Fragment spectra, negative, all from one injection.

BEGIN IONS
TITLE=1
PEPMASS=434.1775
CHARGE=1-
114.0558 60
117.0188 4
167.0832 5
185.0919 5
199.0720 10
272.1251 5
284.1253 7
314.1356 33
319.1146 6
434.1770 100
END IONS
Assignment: Likely formula C17H29N3O10 ([M-H]-, ion C17H28N3O10-). Estimated probability 0.99. It comes off at 1.6 min. Collision energy 30.
Peaks:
- 114.0558: C5H8NO2-
- 117.0188: C4H5O4-
- 167.0832: C8H11N2O2-
- 199.0720: C8H11N2O4-
- 272.1251: C11H18N3O5- (loss of C6H10O5)
- 284.1253: C12H18N3O5- (loss of C5H10O5)
- 314.1356: C13H20N3O6- (loss of C4H8O4)
- 319.1146: C12H19N2O8- (loss of C5H9NO2)
- 434.1770: precursor

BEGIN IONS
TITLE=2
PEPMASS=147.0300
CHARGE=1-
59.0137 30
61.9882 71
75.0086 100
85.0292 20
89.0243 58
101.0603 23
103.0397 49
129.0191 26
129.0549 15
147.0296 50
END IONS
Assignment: Ion formula C5H7O5-; adduct and structure open. Estimated probability 1.00. It comes off at 1.6 min. Collision energy 30.
Peaks:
- 59.0137: C2H3O2- (loss of C3H4O3)
- 75.0086: C2H3O3- (loss of C3H4O2)
- 85.0292: C4H5O2- (loss of CH2O3)
- 89.0243: C3H5O3- (loss of C2H2O2)
- 103.0397: C4H7O3- (loss of CO2)
- 129.0191: C5H5O4- (loss of H2O)
- 147.0296: precursor

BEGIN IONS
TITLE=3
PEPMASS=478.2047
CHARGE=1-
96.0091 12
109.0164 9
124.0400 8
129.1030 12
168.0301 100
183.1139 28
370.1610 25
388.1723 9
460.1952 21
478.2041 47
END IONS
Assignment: Likely formula C19H33N3O11 ([M-H]-, ion C19H32N3O11-). Class: Carboxylic acids and derivatives. Estimated probability 0.99. It comes off at 3.8 min. Collision energy 30.
Peaks:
- 96.0091: C4H2NO2-
- 124.0400: C6H6NO2-
- 129.1030: C6H13N2O-
- 168.0301: C7H6NO4-
- 183.1139: C9H15N2O2-
- 370.1610: C16H24N3O7- (loss of C3H8O4)
- 388.1723: C16H26N3O8- (loss of C3H6O3)
- 460.1952: C19H30N3O10- (loss of H2O)
- 478.2041: precursor

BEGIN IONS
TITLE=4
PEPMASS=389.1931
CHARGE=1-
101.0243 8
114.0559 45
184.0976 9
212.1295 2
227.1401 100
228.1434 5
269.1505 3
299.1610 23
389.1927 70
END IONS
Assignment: Likely formula C17H30N2O8 ([M-H]-, ion C17H29N2O8-). Estimated probability 0.99. It comes off at 4.6 min. Collision energy 30.
Structure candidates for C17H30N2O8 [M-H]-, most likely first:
- CC(C)CC(NCC(=O)C(O)C(O)C(O)CO)C(=O)N1CCCC1C(=O)O (in silico), p=14%
- not listed, p=86%
Peaks:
- 101.0243: C4H5O3-
- 114.0559: C5H8NO2-
- 184.0976: C9H14NO3-
- 227.1401: C11H19N2O3- (loss of C6H10O5)
- 299.1610: C14H23N2O5- (loss of C3H6O3)
- 389.1927: precursor

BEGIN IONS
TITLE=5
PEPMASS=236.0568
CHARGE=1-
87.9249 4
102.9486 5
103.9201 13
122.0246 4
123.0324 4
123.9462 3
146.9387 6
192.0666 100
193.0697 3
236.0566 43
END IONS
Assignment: Ion formula C11H10NO5-; adduct and structure open. Another ion of the same compound would help confirm this. Estimated probability 0.95. It comes off at 3.9 min. Collision energy 30.
Peaks:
- 122.0246: C6H4NO2- (loss of C5H6O3)
- 192.0666: C10H10NO3- (loss of CO2)
- 236.0566: precursor

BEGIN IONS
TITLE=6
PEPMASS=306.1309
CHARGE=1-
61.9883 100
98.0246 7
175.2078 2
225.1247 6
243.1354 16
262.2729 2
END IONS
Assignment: Ion formula C11H20N3O7-; adduct and structure open. Estimated probability 0.96. It comes off at 4.3 min. Collision energy 30.
Peaks:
- 98.0246: C4H4NO2-

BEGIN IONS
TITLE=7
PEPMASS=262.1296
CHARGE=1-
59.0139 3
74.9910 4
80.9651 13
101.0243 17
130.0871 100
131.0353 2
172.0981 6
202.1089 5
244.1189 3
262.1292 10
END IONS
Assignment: Likely formula C11H21NO6 ([M-H]-, ion C11H20NO6-). Class: Carboxylic acids and derivatives. Estimated probability 0.96. It comes off at 1.6 min. Collision energy 30.
Structure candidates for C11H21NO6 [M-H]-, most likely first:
- CC(C)CC(NCC(=O)C(O)C(O)CO)C(=O)O, p=17%
- CCC(C)C(NCC(=O)C(O)C(O)CO)C(=O)O, p=5%
- not listed, p=78%
Peaks:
- 101.0243: C4H5O3- (loss of C7H15NO3)
- 130.0871: C6H12NO2- (loss of C5H8O4)
- 172.0981: C8H14NO3- (loss of C3H6O3)
- 202.1089: C9H16NO4- (loss of C2H4O2)
- 262.1292: precursor

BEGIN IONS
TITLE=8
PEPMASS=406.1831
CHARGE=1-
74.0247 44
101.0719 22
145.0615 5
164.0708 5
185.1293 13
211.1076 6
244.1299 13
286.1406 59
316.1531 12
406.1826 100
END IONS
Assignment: Likely formula C16H29N3O9 ([M-H]-, ion C16H28N3O9-). Estimated probability 0.97. It comes off at 2.4 min. Collision energy 30.
Peaks:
- 74.0247: C2H4NO2-
- 101.0719: C4H9N2O-
- 145.0615: C5H9N2O3-
- 164.0708: C9H10NO2-
- 185.1293: C9H17N2O2-
- 244.1299: C10H18N3O4- (loss of C6H10O5)
- 286.1406: C12H20N3O5- (loss of C4H8O4)
- 316.1531: C15H24O7-•
- 406.1826: precursor

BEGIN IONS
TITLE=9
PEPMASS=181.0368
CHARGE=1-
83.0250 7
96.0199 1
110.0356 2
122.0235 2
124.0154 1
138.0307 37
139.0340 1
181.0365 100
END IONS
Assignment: Neutral formula C6H6N4O3 ([M-H]-); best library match 1-methyluric acid, SMILES Cn1c(O)nc2[nH]c(O)nc2c1=O. No standard was run, so an isomer is possible. (Imidazopyrimidines). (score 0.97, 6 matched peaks). It comes off at 1.9 min. Collision energy 30.
Peaks:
- 83.0250: C3H3N2O- (loss of C3H2N2O2)
- 96.0199: C3H2N3O- (loss of C3H3NO2)
- 110.0356: C4H4N3O- (loss of C2HNO2)
- 124.0154: C4H2N3O2- (loss of C2H3NO)
- 138.0307: C5H4N3O2- (loss of HNCO)
- 181.0365: precursor

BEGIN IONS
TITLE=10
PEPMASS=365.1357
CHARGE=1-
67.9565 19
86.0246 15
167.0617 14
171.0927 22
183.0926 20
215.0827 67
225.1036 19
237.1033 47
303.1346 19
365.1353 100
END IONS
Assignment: Ion formula C17H21N2O7-; adduct and structure open. Estimated probability 1.00. It comes off at 4.5 min. Collision energy 30.
Peaks:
- 86.0246: C3H4NO2-
- 167.0617: C11H7N2- (loss of C6H14O7)
- 171.0927: C11H11N2- (loss of C6H10O7)
- 183.0926: C12H11N2- (loss of C5H10O7)
- 215.0827: C12H11N2O2- (loss of C5H10O5)
- 225.1036: C14H13N2O- (loss of C3H8O6)
- 237.1033: C15H13N2O- (loss of C2H8O6)
- 303.1346: C16H19N2O4- (loss of CH2O3)
- 365.1353: precursor

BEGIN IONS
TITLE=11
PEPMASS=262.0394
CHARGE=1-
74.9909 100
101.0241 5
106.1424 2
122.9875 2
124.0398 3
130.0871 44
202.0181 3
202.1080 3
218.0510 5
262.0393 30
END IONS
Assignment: Likely formula C9H13NO6S ([M-H]-, ion C9H12NO6S-). Class: Carboxylic acids and derivatives. Estimated probability 0.83. It comes off at 1.9 min. Collision energy 30.
Peaks:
- 74.9909: C2H3OS- (loss of C7H9NO5)
- 101.0241: C4H5O3- (loss of C5H7NO3S)
- 130.0871: C6H12NO2- (loss of C3O4S)
- 262.0393: precursor

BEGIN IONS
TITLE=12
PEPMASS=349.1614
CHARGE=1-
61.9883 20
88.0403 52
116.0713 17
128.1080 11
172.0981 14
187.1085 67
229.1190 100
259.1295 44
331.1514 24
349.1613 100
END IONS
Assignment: Ion formula C14H25N2O8-; adduct and structure open. Estimated probability 0.99. It comes off at 1.6 min. Collision energy 30.
Peaks:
- 88.0403: C3H6NO2-
- 116.0713: C5H10NO2-
- 128.1080: C7H14NO-
- 172.0981: C8H14NO3- (loss of C6H11NO5)
- 187.1085: C8H15N2O3- (loss of C6H10O5)
- 229.1190: C10H17N2O4- (loss of C4H8O4)
- 259.1295: C11H19N2O5- (loss of C3H6O3)
- 331.1514: C14H23N2O7- (loss of H2O)
- 349.1613: precursor

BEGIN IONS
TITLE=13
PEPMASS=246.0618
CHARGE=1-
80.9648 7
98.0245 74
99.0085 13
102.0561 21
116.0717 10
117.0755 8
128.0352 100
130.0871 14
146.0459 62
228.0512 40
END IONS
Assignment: Ion formula C9H12NO7-; adduct and structure open. Class: Carboxylic acids and derivatives. Estimated probability 1.00. It comes off at 1.5 min. Collision energy 30.
Peaks:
- 98.0245: C4H4NO2- (loss of C5H8O5)
- 99.0085: C4H3O3- (loss of C5H9NO4)
- 102.0561: C4H8NO2- (loss of C5H4O5)
- 116.0717: C5H10NO2- (loss of C4H2O5)
- 128.0352: C5H6NO3- (loss of C4H6O4)
- 130.0871: C6H12NO2- (loss of C3O5)
- 146.0459: C5H8NO4- (loss of C4H4O3)
- 228.0512: C9H10NO6- (loss of H2O)

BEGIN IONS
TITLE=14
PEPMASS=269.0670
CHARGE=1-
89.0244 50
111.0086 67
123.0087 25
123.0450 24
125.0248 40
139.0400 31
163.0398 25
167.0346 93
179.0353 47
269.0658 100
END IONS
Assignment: Likely formula C12H14O7 ([M-H]-, ion C12H13O7-). Estimated probability 0.85. It comes off at 4.4 min. Collision energy 30.
Peaks:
- 89.0244: C3H5O3- (loss of C9H8O4)
- 111.0086: C5H3O3- (loss of C7H10O4)
- 123.0450: C7H7O2- (loss of C5H6O5)
- 125.0248: C6H5O3- (loss of C6H8O4)
- 139.0400: C7H7O3- (loss of C5H6O4)
- 163.0398: C9H7O3- (loss of C3H6O4)
- 167.0346: C8H7O4- (loss of C4H6O3)
- 179.0353: C9H7O4- (loss of C3H6O3)
- 269.0658: precursor

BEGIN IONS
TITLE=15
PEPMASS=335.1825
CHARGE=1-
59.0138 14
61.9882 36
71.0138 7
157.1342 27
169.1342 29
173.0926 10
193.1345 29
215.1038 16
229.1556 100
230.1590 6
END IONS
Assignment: Precursor ion composition C14H27N2O7-; no structure assigned. It comes off at 1.6 min. Collision energy 30.
Peaks:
- 59.0138: C2H3O2-
- 71.0138: C3H3O2-
- 157.1342: C8H17N2O- (loss of C6H10O6)
- 169.1342: C9H17N2O- (loss of C5H10O6)
- 173.0926: C7H13N2O3- (loss of C7H14O4)
- 193.1345: C11H17N2O- (loss of C3H10O6)
- 215.1038: C9H15N2O4- (loss of C5H12O3)
- 229.1556: C11H21N2O3- (loss of C3H6O4)

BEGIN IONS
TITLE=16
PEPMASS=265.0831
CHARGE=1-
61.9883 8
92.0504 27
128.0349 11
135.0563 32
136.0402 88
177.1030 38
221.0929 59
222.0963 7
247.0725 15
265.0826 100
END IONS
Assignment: Ion formula C12H13N2O5-; adduct and structure open. Estimated probability 1.00. It comes off at 2.7 min. Collision energy 30.
Peaks:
- 92.0504: C6H6N- (loss of C6H7NO5)
- 128.0349: C5H6NO3- (loss of C7H7NO2)
- 135.0563: C7H7N2O- (loss of C5H6O4)
- 136.0402: C7H6NO2- (loss of C5H7NO3)
- 177.1030: C10H13N2O- (loss of C2O4)
- 221.0929: C11H13N2O3- (loss of CO2)
- 247.0725: C12H11N2O4- (loss of H2O)
- 265.0826: precursor

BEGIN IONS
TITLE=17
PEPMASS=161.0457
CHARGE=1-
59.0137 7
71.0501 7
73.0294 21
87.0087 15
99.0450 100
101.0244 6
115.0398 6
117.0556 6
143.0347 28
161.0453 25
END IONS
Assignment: Level 3: related to the [M-H]- ion of Malic acid, O=C(O)CC(O)C(=O)O, with +C2H4 (+28.0313 Da). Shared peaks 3, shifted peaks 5. Formula C6H10O5, [M-H]-. The formula is firmer than the structure. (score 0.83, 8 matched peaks). It comes off at 1.8 min. Collision energy 30.
Peaks:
- 59.0137: C2H3O2- (loss of C4H6O3)
- 71.0501: C4H7O- (loss of C2H2O4)
- 87.0087: C3H3O3- (loss of C3H6O2)
- 99.0450: C5H7O2- (loss of CH2O3)
- 101.0244: C4H5O3- (loss of C2H4O2)
- 115.0398: C5H7O3- (loss of CH2O2)
- 117.0556: C5H9O3- (loss of CO2)
- 143.0347: C6H7O4- (loss of H2O)
- 161.0453: precursor

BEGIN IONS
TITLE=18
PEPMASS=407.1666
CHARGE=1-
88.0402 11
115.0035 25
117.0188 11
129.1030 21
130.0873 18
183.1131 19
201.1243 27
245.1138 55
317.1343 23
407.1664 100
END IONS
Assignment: Likely formula C16H28N2O10 ([M-H]-, ion C16H27N2O10-). Class: Carboxylic acids and derivatives. Estimated probability 0.99. It comes off at 1.5 min. Collision energy 30.
Structure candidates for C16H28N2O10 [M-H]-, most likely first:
- N-(1-deoxyfructos-1-yl)-isoleucyl-aspartate, CCC(C)C(NCC1(O)OCC(O)C(O)C1O)C(=O)NC(CC(=O)O)C(=O)O, p=18%
- not listed, p=82%
Peaks:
- 88.0402: C3H6NO2-
- 115.0035: C4H3O4-
- 117.0188: C4H5O4-
- 129.1030: C6H13N2O-
- 130.0873: C6H12NO2-
- 183.1131: C9H15N2O2-
- 201.1243: C9H17N2O3-
- 245.1138: C10H17N2O5- (loss of C6H10O5)
- 317.1343: C13H21N2O7- (loss of C3H6O3)
- 407.1664: precursor

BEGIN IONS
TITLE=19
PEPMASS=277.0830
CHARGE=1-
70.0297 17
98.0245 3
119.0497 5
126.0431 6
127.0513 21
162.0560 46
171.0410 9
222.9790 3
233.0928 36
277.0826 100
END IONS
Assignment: Likely formula C13H14N2O5 ([M-H]-, ion C13H13N2O5-). Class: Carboxylic acids and derivatives. Estimated probability 0.98. It comes off at 2.9 min. Collision energy 30.
Structure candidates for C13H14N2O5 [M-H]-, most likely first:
- O=C(O)CC1NC(=O)C(Cc2ccc(O)cc2)NC1=O (in silico), p=14%
- not listed, p=86%
Peaks:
- 70.0297: C3H4NO-
- 98.0245: C4H4NO2- (loss of C9H9NO3)
- 119.0497: C8H7O- (loss of C5H6N2O4)
- 126.0431: C5H6N2O2-•
- 127.0513: C5H7N2O2- (loss of C8H6O3)
- 162.0560: C9H8NO2- (loss of C4H5NO3)
- 171.0410: C6H7N2O4- (loss of C7H6O)
- 233.0928: C12H13N2O3- (loss of CO2)
- 277.0826: precursor

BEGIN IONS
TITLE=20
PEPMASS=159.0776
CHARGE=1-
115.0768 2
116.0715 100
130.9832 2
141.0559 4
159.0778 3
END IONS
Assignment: Likely formula C6H12N2O3 ([M-H]-, ion C6H11N2O3-). Estimated probability 0.95. It comes off at 1.9 min. Collision energy 30.
Structure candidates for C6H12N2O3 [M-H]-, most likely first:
- N-carbamoyl-valine, CC(C)C(NC(N)=O)C(=O)O, p=11%
- not listed, p=89%
Peaks:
- 116.0715: C5H10NO2- (loss of HNCO)
- 159.0778: precursor

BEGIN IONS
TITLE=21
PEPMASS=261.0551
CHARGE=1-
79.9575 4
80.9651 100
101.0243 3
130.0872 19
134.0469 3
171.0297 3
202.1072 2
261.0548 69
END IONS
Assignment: Tentative composition C9H13N2O5S-. Estimated probability 0.74. It comes off at 1.7 min. Collision energy 30.
Peaks:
- 80.9651: HO3S- (loss of C9H12N2O2)
- 130.0872: C6H12NO2- (loss of C3HNO3S)
- 261.0548: precursor

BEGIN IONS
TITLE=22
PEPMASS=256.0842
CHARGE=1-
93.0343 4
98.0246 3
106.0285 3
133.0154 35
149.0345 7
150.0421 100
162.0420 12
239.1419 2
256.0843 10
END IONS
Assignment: Likely formula C12H11N5O2 ([M-H]-, ion C12H10N5O2-). Estimated probability 0.84. It comes off at 4.5 min. Collision energy 30.
Structure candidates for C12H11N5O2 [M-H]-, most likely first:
- 2-amino-9-[(2-hydroxyphenyl)methyl]-1H-purin-6-one, Nc1nc2c(ncn2Cc2ccccc2O)c(=O)[nH]1, p=12%
- not listed, p=88%
Peaks:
- 93.0343: C6H5O- (loss of C6H5N5O)
- 150.0421: C5H4N5O- (loss of C7H6O)
- 162.0420: C6H4N5O- (loss of C6H6O)
- 256.0843: precursor

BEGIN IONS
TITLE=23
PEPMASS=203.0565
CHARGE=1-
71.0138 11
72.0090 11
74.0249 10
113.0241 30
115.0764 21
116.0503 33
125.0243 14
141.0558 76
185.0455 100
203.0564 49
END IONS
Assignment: Likely formula C8H12O6 ([M-H]-, ion C8H11O6-). Estimated probability 0.98. It comes off at 4.1 min. Collision energy 30.
Structure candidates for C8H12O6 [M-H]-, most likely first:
- pentane-1,3,5-tricarboxylic acid, O=C(O)CCC(CCC(=O)O)C(=O)O, p=11%
- pentane-1,2,3-tricarboxylic acid, CCC(C(=O)O)C(CC(=O)O)C(=O)O, p=3%
- not listed, p=86%
Peaks:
- 71.0138: C3H3O2- (loss of C5H8O4)
- 113.0241: C5H5O3- (loss of C3H6O3)
- 115.0764: C6H11O2- (loss of C2O4)
- 125.0243: C6H5O3- (loss of C2H6O3)
- 141.0558: C7H9O3- (loss of CH2O3)
- 185.0455: C8H9O5- (loss of H2O)
- 203.0564: precursor

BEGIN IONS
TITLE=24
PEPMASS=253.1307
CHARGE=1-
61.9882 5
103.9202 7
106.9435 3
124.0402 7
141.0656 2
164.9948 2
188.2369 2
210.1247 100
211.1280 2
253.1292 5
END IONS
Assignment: Likely formula C11H18N4O3 ([M-H]-, ion C11H17N4O3-). Estimated probability 0.96. It comes off at 2.9 min. Collision energy 30.
Structure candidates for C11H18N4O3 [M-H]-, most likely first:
- NC(=O)CN1CCC(NC(=O)C2CCCN2)C1=O, p=7%
- NC(=O)NCCCC1NC(=O)C2CCCN2C1=O (in silico), p=3%
- not listed, p=90%
Peaks:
- 124.0402: C6H6NO2- (loss of C5H11N3O)
- 210.1247: C10H16N3O2- (loss of HNCO)
- 253.1292: precursor

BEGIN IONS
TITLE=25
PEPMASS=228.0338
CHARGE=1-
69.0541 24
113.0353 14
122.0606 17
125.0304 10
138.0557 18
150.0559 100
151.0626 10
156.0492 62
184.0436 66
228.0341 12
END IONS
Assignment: Likely formula C9H11NO4S ([M-H]-, ion C9H10NO4S-). Estimated probability 0.95. It comes off at 3.4 min. Collision energy 30.
Structure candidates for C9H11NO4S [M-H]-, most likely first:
- CC1=C(O)C(=O)C2(C)SCC(C(=O)O)N12, p=8%
- CC1(C)SC2C(C=O)C(=O)N2C1C(=O)O (in silico), p=4%
- not listed, p=88%
Peaks:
- 122.0606: C7H8NO- (loss of C2H2O3S)
- 125.0304: C6H7NS-•
- 138.0557: C7H8NO2- (loss of C2H2O2S)
- 150.0559: C8H8NO2- (loss of CH2O2S)
- 156.0492: C7H10NOS- (loss of C2O3)
- 184.0436: C8H10NO2S- (loss of CO2)
- 228.0341: precursor

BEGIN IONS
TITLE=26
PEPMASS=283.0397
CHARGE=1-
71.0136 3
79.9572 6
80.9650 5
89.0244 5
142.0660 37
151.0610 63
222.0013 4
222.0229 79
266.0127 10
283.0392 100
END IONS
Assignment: Likely formula C11H12N2O5S ([M-H]-, ion C11H11N2O5S-). Estimated probability 0.93. It comes off at 3.7 min. Collision energy 30.
Structure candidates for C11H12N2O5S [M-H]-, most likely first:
- 2-amino-3-(2-sulfo-1H-indol-3-yl)propanoic acid, NC(Cc1c(S(=O)(=O)O)[nH]c2ccccc12)C(=O)O, p=13%
- 2-amino-3-(1-sulfoindol-3-yl)propanoic acid, NC(Cc1cn(S(=O)(=O)O)c2ccccc12)C(=O)O, p=10%
- NC(Cc1c[nH]c2ccc(S(=O)(=O)O)cc12)C(=O)O (in silico), p=7%
- not listed, p=70%
Peaks:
- 71.0136: C3H3O2-
- 80.9650: HO3S-
- 89.0244: C3H5O3- (loss of C8H6N2O2S)
- 142.0660: C10H8N- (loss of CH3NO5S)
- 222.0229: C10H8NO3S- (loss of CH3NO2)
- 266.0127: C11H8NO5S- (loss of NH3)
- 283.0392: precursor

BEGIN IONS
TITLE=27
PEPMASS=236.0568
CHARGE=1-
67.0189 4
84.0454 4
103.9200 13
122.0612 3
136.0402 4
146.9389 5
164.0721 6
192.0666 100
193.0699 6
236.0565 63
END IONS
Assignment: Likely formula C11H11NO5 ([M-H]-, ion C11H10NO5-). Estimated probability 0.97. It comes off at 4.6 min. Collision energy 30.
Structure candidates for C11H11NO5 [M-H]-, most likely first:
- O=C(CN1C(=O)CCC1C(=O)O)c1ccco1, p=38%
- 5-[(2,6-dioxopiperidin-1-yl)methyl]furan-2-carboxylic acid, O=C(O)c1ccc(CN2C(=O)CCCC2=O)o1, p=3%
- not listed, p=59%
Peaks:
- 67.0189: C4H3O- (loss of C7H7NO4)
- 84.0454: C4H6NO- (loss of C7H4O4)
- 164.0721: C9H10NO2- (loss of C2O3)
- 192.0666: C10H10NO3- (loss of CO2)
- 236.0565: precursor

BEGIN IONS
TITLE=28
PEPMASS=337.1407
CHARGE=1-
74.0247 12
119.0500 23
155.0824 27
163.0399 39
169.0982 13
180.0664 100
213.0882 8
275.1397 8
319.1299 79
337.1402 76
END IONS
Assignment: Likely formula C16H22N2O6 ([M-H]-, ion C16H21N2O6-). Class: Carboxylic acids and derivatives. Estimated probability 1.00. It comes off at 4.2 min. Collision energy 30.
Peaks:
- 74.0247: C2H4NO2-
- 119.0500: C8H7O-
- 155.0824: C7H11N2O2- (loss of C9H10O4)
- 163.0399: C9H7O3- (loss of C7H14N2O3)
- 169.0982: C8H13N2O2- (loss of C8H8O4)
- 180.0664: C9H10NO3- (loss of C7H11NO3)
- 213.0882: C9H13N2O4- (loss of C7H8O2)
- 275.1397: C15H19N2O3- (loss of CH2O3)
- 319.1299: C16H19N2O5- (loss of H2O)
- 337.1402: precursor

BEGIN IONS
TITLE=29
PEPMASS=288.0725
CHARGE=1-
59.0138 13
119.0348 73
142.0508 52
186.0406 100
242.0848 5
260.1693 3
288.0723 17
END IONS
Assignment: The ion is best explained as C11H14NO8-. It comes off at 2.2 min. Collision energy 30.
Peaks:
- 59.0138: C2H3O2-
- 119.0348: C4H7O4- (loss of C7H7NO4)
- 142.0508: C6H8NO3- (loss of C5H6O5)
- 186.0406: C7H8NO5- (loss of C4H6O3)
- 288.0723: precursor

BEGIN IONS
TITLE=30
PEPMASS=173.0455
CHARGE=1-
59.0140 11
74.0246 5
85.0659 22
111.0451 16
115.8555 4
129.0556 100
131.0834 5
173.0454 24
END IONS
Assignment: Likely formula C7H10O5 ([M-H]-, ion C7H9O5-). Estimated probability 0.89. It comes off at 2.2 min. Collision energy 30.
Structure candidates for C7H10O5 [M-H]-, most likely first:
- 2-Oxoheptanedioic acid, O=C(O)CCCCC(=O)C(=O)O, p=23%
- 2-(2-oxopropyl)butanedioic acid, CC(=O)CC(CC(=O)O)C(=O)O, p=7%
- not listed, p=70%
Peaks:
- 59.0140: C2H3O2- (loss of C5H6O3)
- 85.0659: C5H9O- (loss of C2O4)
- 111.0451: C6H7O2- (loss of CH2O3)
- 129.0556: C6H9O3- (loss of CO2)
- 173.0454: precursor

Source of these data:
Acquired on: Thermo Scientific Q Exactive Plus
MassIVE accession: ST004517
